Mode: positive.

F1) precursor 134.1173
53.939:30 / 56.050:71 <C3H6N+ (loss of C3H10O2)> / 72.081:108 <C4H10N+ (loss of C2H6O2)> / 73.028:15 <C3H5O2+ (loss of C3H11N)> / 74.023:20 / 74.060:207 <C3H8NO+ (loss of C3H8O)> / 74.931:25 / 74.937:18 / 76.928:35 / 88.039:17 / 88.076:20 <C4H10NO+ (loss of C2H6O)> / 88.952:18 / 90.947:21 / 92.070:191 <C3H10NO2+ (loss of C3H6)> / 92.905:184 / 98.096:15 <C6H12N+ (loss of 2 H2O)> / 110.913:21 / 116.107:143 <C6H14NO+ (loss of H2O)> / 116.972:65 / 117.043:16 / 128.923:18 / 134.117:1000 <precursor>
ID: Composition C6H16NO2+; not identified further. Another ion of the same compound would help confirm this. (p = 0.93). Retention 2.3 min.

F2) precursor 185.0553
72.937:36 / 111.055:1000 <C5H7N2O+ (loss of C2H2O3)> / 117.958:56 / 135.969:35 / 139.050:74 <C6H7N2O2+ (loss of CH2O2)> / 157.061:360 <C6H9N2O3+ (loss of CO)> / 161.001:42 / 167.045:112 <C7H7N2O3+ (loss of H2O)> / 185.056:401 <precursor>
ID: C7H9N2O4+; most likely C7H8N2O4 as [M+H]+. No structure assigned. (p = 0.71). Retention 2.3 min.

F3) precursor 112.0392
56.050:403 <C3H6N+ (loss of C2O2)> / 68.049:129 <C4H6N+ (loss of CO2)> / 70.065:31 / 70.942:248 / 83.056:34 / 83.060:31 / 84.044:1000 <C4H6NO+ (loss of CO)> / 84.081:91 / 88.952:136 / 94.029:50 <C5H4NO+ (loss of H2O)> / 95.024:43 / 95.060:36 / 112.040:151 <precursor>
ID: Composition C5H6NO2+; not identified further. (p = 0.99). Retention 2.4 min.
Ranked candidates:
5-hydroxy-1H-pyrrole-2-carbaldehyde, O=Cc1ccc(O)[nH]1 as [M+H]+, p=10%
3-hydroxy-1H-pyrrole-2-carbaldehyde, O=Cc1[nH]ccc1O as [M+H]+, p=8%
Pyroglutamic acid, O=C1CCC(C(=O)O)N1 as [M+H-H2O]+, p=6%
5-imino-4-methylfuran-2-one, CC1=CC(=O)OC1=N as [M+H]+, p=4%
not listed, p=72%

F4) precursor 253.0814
72.081:34 / 74.024:49 <C2H4NO2+ (loss of C9H9NO3)> / 142.897:32 / 159.090:32 / 162.055:1000 <C9H8NO2+ (loss of C2H5NO3)> / 190.985:32 / 235.070:101 <C11H11N2O4+ (loss of H2O)> / 253.082:147 <precursor>
ID: Tentative composition C11H13N2O5+. (p = 0.76). Retention 2.6 min.

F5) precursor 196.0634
69.033:61 <C4H5O+ (loss of C2H9NO3S)> / 92.016:1000 <C2H6NOS+ (loss of C4H8O3)> / 98.060:43 <C5H8NO+ (loss of CH6O3S)> / 110.027:961 <C2H8NO2S+ (loss of C4H6O2)> / 160.043:73 <C6H10NO2S+ (loss of 2 H2O)> / 178.053:44 <C6H12NO3S+ (loss of H2O)> / 196.063:529 <precursor>
ID: C6H14NO4S+; most likely C6H13NO4S as [M+H]+. No structure assigned. (p = 0.92). Retention 2.7 min.
Ranked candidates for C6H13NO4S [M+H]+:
CC(CC(=O)O)S(=O)(=O)CCN (in silico), p=14%
not listed, p=86%

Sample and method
Source: Homo sapiens
Method: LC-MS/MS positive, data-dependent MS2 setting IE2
Material: plasma
Dataset: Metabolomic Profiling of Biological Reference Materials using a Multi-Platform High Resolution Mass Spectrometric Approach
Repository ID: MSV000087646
